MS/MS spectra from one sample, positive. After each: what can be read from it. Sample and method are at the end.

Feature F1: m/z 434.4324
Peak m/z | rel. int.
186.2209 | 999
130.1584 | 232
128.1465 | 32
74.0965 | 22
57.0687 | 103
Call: Not annotated. Retention time: 793 s.

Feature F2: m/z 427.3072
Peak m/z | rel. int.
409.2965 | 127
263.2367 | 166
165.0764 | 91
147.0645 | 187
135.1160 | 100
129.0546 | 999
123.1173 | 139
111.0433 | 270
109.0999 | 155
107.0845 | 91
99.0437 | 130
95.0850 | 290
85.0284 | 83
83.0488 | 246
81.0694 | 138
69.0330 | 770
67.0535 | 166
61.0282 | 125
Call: Ion formula C24H43O6+; adduct and structure open. Confidence 0.96. Retention time: 458 s.
Peaks: 61.0282 C2H5O2+; 67.0535 C5H7+; 69.0330 C4H5O+; 81.0694 C6H9+; 83.0488 C5H7O+; 85.0284 C4H5O2+; 95.0850 C7H11+; 99.0437 C5H7O2+; 107.0845 C8H11+; 109.0999 C8H13+; 111.0433 C6H7O2+; 123.1173 C9H15+; 129.0546 C6H9O3+; 135.1160 C10H15+; 147.0645 C6H11O4+; 263.2367 C18H31O+

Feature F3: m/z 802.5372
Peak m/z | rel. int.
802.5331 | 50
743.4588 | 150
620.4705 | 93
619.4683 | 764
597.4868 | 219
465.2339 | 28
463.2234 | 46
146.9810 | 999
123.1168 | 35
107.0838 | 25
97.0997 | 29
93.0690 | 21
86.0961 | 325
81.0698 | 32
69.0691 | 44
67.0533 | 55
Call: C44H78NNaO8P+; most likely C44H78NO8P as [M+Na]+. No structure assigned. Confidence 0.93. Retention time: 603 s.
Peaks: 67.0533 C5H7+; 69.0691 C5H9+; 86.0961 C5H12N+; 146.9810 C2H5NaO4P+; 463.2234 C25H36O6P+; 743.4588 C41H69NaO8P+ (C3H9N lost); 802.5331 C44H78NNaO8P+ precursor

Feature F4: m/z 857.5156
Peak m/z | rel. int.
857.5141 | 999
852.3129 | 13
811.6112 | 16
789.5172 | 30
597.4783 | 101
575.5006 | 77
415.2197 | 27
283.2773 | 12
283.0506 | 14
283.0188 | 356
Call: C43H79NaO13P+; most likely C43H79O13P as [M+Na]+. No structure assigned. Confidence 0.95. Retention time: 801 s.
Peaks: 283.0188 C6H13NaO9P+; 857.5141 C43H79NaO13P+ precursor

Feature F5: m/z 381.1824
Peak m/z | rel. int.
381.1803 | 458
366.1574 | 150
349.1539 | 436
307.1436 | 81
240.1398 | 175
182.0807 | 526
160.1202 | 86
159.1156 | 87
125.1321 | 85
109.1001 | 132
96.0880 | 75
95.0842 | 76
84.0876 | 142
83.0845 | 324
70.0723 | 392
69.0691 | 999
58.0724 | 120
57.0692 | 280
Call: Ion formula C22H25N2O4+; adduct and structure open. Confidence 0.96. Retention time: 508 s.
Peaks: 57.0692 C4H9+; 69.0691 C5H9+; 83.0845 C6H11+; 109.1001 C8H13+; 125.1321 C9H17+; 159.1156 C12H15+; 182.0807 C9H12NO3+; 307.1436 C19H19N2O2+ (C3H6O2 lost); 349.1539 C21H21N2O3+ (CH4O lost); 366.1574 C21H22N2O4+•; 381.1803 C22H25N2O4+ precursor
Ranked candidates for C22H24N2O4 [M+H]+: CC=C1CN2CCC34C(=Nc5c(OC)cccc53)OC=C(C(=O)OC)C1CC24: 0.12; COC(=O)C1=COC(C)C2CN3CC=c4c([nH]c5cc(OC)ccc45)=C3CC12: 0.03; something else: 0.85

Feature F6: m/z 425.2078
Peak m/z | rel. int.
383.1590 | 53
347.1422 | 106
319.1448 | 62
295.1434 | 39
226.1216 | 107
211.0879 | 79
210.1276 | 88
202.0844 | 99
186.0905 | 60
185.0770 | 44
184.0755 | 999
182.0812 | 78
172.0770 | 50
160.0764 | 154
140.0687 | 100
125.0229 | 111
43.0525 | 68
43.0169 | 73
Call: Unknown. Retention time: 794 s.

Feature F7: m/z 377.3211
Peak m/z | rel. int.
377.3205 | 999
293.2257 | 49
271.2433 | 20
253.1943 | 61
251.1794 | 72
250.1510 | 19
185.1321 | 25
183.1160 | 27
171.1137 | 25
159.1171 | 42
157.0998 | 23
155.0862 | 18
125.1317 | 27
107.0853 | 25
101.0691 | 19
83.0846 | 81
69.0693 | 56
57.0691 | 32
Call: Ion formula C28H41+; adduct and structure open. Confidence 1.00. Retention time: 478 s.
Peaks: 57.0691 C4H9+; 69.0693 C5H9+; 83.0846 C6H11+; 107.0853 C8H11+; 125.1317 C9H17+; 157.0998 C12H13+; 159.1171 C12H15+; 183.1160 C14H15+; 185.1321 C14H17+; 251.1794 C19H23+; 253.1943 C19H25+; 293.2257 C22H29+ (C6H12 lost); 377.3205 C28H41+ precursor
Ranked candidates for C28H44O2 [M+H-2H2O]+: 1alpha-hydroxyvitamin D2, C=C1C(=CC=C2CCCC3(C)C2CCC3C(C)C=CC(C)C(C)C)CC(O)CC1O: 0.37; 5,6-Epoxyergosterol, CC(C)C(C)C=CC(C)C1CCC2C3=CC4OC45CC(O)CCC5(C)C3CCC21C: 0.09; CC(C)C(C)C=CC(C)C1CCC2C3=CC=C4CC(O)CC(O)C4(C)C3CCC21C: 0.04; something else: 0.50

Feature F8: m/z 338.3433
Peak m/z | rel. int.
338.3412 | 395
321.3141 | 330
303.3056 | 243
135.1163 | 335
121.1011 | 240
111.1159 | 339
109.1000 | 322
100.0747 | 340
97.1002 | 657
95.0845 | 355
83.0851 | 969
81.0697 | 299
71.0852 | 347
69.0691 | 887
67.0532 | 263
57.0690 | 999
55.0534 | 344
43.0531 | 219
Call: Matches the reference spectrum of FA 22:1 amide: C22H43NO, ion [M+H]+. Retention time: 582 s.
Peaks: 55.0534 C4H7+; 57.0690 C4H9+; 67.0532 C5H7+; 69.0691 C5H9+; 71.0852 C5H11+; 81.0697 C6H9+; 83.0851 C6H11+; 95.0845 C7H11+; 97.1002 C7H13+; 100.0747 C5H10NO+; 109.1000 C8H13+; 111.1159 C8H15+; 121.1011 C9H13+; 135.1163 C10H15+; 321.3141 C22H41O+ (NH3 lost); 338.3412 C22H44NO+ precursor

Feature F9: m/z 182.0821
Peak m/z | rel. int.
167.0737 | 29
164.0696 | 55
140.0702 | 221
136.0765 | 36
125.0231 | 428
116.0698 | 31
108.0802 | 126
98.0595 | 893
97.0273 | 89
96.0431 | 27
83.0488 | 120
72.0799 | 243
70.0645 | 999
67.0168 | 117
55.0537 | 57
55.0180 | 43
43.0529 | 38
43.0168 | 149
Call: Ion formula C9H12NO3+; adduct and structure open. Confidence 1.00. Retention time: 434 s.
Peaks: 43.0168 C2H3O+; 55.0180 C3H3O+; 55.0537 C4H7+; 67.0168 C4H3O+; 70.0645 C4H8N+; 83.0488 C5H7O+ (C4H5NO2 lost); 97.0273 C5H5O2+ (C4H7NO lost); 98.0595 C5H8NO+ (C4H4O2 lost); 108.0802 C7H10N+ (C2H2O3 lost); 125.0231 C6H5O3+ (C3H7N lost); 140.0702 C7H10NO2+ (C2H2O lost); 164.0696 C9H10NO2+ (H2O lost)

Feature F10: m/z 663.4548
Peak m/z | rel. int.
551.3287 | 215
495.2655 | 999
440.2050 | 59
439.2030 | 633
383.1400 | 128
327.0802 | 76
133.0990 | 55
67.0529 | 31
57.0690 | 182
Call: No confident match or formula. Retention time: 672 s.

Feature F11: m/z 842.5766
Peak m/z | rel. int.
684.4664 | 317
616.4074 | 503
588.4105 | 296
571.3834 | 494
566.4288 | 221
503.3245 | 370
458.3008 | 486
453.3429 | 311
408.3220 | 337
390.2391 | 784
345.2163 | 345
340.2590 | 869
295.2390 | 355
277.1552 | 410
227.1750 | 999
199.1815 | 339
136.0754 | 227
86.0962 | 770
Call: C45H76N7O8+; most likely C45H75N7O8 as [M+H]+. No structure assigned. Confidence 0.95. Retention time: 448 s.
Peaks: 86.0962 C5H12N+; 136.0754 C8H10NO+; 227.1750 C12H23N2O2+; 277.1552 C15H21N2O3+; 340.2590 C18H34N3O3+; 345.2163 C20H29N2O3+; 408.3220 C23H42N3O3+; 503.3245 C32H43N2O3+; 571.3834 C32H51N4O5+; 588.4105 C32H54N5O5+; 616.4074 C33H54N5O6+

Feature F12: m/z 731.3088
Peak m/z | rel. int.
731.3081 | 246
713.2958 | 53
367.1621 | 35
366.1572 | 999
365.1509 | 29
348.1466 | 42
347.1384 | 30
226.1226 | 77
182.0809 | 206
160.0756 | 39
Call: No annotation. Retention time: 503 s.

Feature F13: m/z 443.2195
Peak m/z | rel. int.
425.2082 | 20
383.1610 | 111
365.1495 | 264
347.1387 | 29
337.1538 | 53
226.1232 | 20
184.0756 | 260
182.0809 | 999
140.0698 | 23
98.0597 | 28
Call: Ion formula C24H31N2O6+; adduct and structure open. Confidence 0.95. Retention time: 437 s.
Peaks: 182.0809 C9H12NO3+; 184.0756 C12H10NO+; 337.1538 C20H21N2O3+; 365.1495 C21H21N2O4+ (C3H10O2 lost); 383.1610 C21H23N2O5+ (C3H8O lost)

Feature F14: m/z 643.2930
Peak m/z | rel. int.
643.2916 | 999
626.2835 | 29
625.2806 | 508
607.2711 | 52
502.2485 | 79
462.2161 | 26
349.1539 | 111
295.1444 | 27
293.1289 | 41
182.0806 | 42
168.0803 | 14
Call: Formula only (level 4): C35H42F3N2O4P, [M+H]+. Retention time: 491 s.
Peaks: 625.2806 C35H41F3N2O3P+ (H2O lost); 643.2916 C35H43F3N2O4P+ precursor

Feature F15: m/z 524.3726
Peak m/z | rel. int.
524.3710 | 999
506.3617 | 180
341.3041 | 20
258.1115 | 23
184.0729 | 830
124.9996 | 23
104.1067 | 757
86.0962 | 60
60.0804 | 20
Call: Level 3: LPC 18:0 | C26H54NO7P | [M+H]+. Retention time: 468 s.
Peaks: 86.0962 C5H12N+; 104.1067 C5H14NO+; 184.0729 C5H15NO4P+; 506.3617 C26H53NO6P+ (H2O lost); 524.3710 C26H55NO7P+ precursor

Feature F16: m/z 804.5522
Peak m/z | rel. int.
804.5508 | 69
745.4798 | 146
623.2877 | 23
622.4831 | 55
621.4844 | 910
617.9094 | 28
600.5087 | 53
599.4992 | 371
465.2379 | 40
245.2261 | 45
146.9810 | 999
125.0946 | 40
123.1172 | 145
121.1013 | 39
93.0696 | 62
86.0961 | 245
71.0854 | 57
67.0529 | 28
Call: C44H80NNaO8P+; most likely C44H80NO8P as [M+Na]+. No structure assigned. Confidence 0.90. Retention time: 618 s.
Peaks: 71.0854 C5H11+; 86.0961 C5H12N+; 93.0696 C7H9+; 123.1172 C9H15+; 146.9810 C2H5NaO4P+; 245.2261 C18H29+; 745.4798 C41H71NaO8P+ (C3H9N lost); 804.5508 C44H80NNaO8P+ precursor

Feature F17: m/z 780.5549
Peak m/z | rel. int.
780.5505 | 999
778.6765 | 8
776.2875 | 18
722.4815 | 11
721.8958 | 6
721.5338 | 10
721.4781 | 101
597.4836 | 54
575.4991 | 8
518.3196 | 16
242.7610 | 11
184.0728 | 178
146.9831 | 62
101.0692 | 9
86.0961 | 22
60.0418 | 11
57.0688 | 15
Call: Ion formula C42H80NNaO8P+; adduct and structure open. Class: Glycerophospholipids. Confidence 0.99. Retention time: 633 s.
Peaks: 57.0688 C4H9+; 86.0961 C5H12N+; 146.9831 C4H4O4P+; 721.4781 C39H71NaO8P+ (C3H9N lost); 780.5505 C42H80NNaO8P+ precursor

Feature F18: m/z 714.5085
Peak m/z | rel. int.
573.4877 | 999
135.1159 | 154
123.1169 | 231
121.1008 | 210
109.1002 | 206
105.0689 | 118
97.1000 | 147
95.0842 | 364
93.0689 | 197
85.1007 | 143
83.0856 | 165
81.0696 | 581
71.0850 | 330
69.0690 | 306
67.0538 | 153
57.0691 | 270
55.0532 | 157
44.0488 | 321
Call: Level 3: PE 34:3 | C39H72NO8P | [M+H]+. Only the total of carbons and double bonds is known. Retention time: 607 s.
Peaks: 44.0488 C2H6N+; 55.0532 C4H7+; 57.0691 C4H9+; 67.0538 C5H7+; 69.0690 C5H9+; 71.0850 C5H11+; 81.0696 C6H9+; 83.0856 C6H11+; 85.1007 C6H13+; 93.0689 C7H9+; 97.1000 C7H13+; 105.0689 C8H9+; 109.1002 C8H13+; 121.1008 C9H13+; 123.1169 C9H15+; 135.1159 C10H15+; 573.4877 C37H65O4+

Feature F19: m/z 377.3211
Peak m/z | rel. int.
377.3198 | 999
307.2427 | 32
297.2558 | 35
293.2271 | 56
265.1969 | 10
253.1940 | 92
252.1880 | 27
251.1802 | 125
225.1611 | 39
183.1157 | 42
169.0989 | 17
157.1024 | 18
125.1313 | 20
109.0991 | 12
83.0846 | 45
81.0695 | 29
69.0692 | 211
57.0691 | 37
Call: Ion formula C28H41+; adduct and structure open. Class: Steroids and steroid derivatives. Confidence 1.00. Retention time: 657 s.
Peaks: 57.0691 C4H9+; 69.0692 C5H9+; 81.0695 C6H9+; 83.0846 C6H11+; 125.1313 C9H17+; 183.1157 C14H15+; 251.1802 C19H23+; 253.1940 C19H25+; 293.2271 C22H29+ (C6H12 lost); 297.2558 C22H33+ (C6H8 lost); 307.2427 C23H31+ (C5H10 lost); 377.3198 C28H41+ precursor

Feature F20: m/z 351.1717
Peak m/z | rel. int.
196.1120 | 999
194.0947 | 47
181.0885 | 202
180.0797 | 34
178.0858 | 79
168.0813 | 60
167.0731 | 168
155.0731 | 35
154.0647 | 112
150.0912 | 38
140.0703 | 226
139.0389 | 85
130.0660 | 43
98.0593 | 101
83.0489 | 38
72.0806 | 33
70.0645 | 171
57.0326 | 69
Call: C21H23N2O3+; most likely C21H22N2O3 as [M+H]+. No structure assigned. Confidence 0.93. Retention time: 465 s.
Peaks: 57.0326 C3H5O+; 70.0645 C4H8N+; 98.0593 C5H8NO+; 139.0389 C7H7O3+; 140.0703 C7H10NO2+; 154.0647 C11H8N+; 167.0731 C12H9N+•; 168.0813 C12H10N+; 178.0858 C10H12NO2+; 181.0885 C13H11N+•; 196.1120 C14H14N+

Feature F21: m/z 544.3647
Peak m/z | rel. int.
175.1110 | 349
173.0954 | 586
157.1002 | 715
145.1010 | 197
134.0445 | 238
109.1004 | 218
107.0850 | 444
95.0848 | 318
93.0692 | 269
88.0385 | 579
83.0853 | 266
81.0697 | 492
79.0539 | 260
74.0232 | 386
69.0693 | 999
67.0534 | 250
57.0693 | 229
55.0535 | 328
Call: Ion formula C32H50NO6+; adduct and structure open. Class: Steroids and steroid derivatives. Confidence 0.95. Retention time: 476 s.
Peaks: 55.0535 C4H7+; 57.0693 C4H9+; 67.0534 C5H7+; 69.0693 C5H9+; 74.0232 C2H4NO2+; 79.0539 C6H7+; 81.0697 C6H9+; 83.0853 C6H11+; 88.0385 C3H6NO2+; 93.0692 C7H9+; 95.0848 C7H11+; 107.0850 C8H11+; 109.1004 C8H13+; 134.0445 C4H8NO4+; 145.1010 C11H13+; 157.1002 C12H13+; 173.0954 C12H13O+; 175.1110 C12H15O+

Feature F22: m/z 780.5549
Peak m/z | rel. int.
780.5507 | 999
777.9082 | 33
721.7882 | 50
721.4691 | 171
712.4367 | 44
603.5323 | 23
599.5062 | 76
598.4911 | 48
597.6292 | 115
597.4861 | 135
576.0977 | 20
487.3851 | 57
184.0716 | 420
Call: Ion formula C42H80NNaO8P+; adduct and structure open. Another ion of the same compound would help confirm this. Confidence 0.97. Retention time: 802 s.
Peaks: 184.0716 C9H12O4+•; 780.5507 C42H80NNaO8P+ precursor

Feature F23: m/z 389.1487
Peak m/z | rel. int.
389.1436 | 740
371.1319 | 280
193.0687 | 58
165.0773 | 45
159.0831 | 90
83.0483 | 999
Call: C21H22N2NaO4+; most likely C21H22N2O4 as [M+Na]+. No structure assigned. Another ion of the same compound would help confirm this. Confidence 0.91. Retention time: 542 s.
Peaks: 83.0483 C5H7O+; 389.1436 C21H22N2NaO4+ precursor

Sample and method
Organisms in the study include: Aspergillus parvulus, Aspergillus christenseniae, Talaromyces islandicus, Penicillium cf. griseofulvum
Instrument: 6545 Q-TOF LC/MS
Dataset: Production of fungal quinones - problems and prospects MS data
Accession: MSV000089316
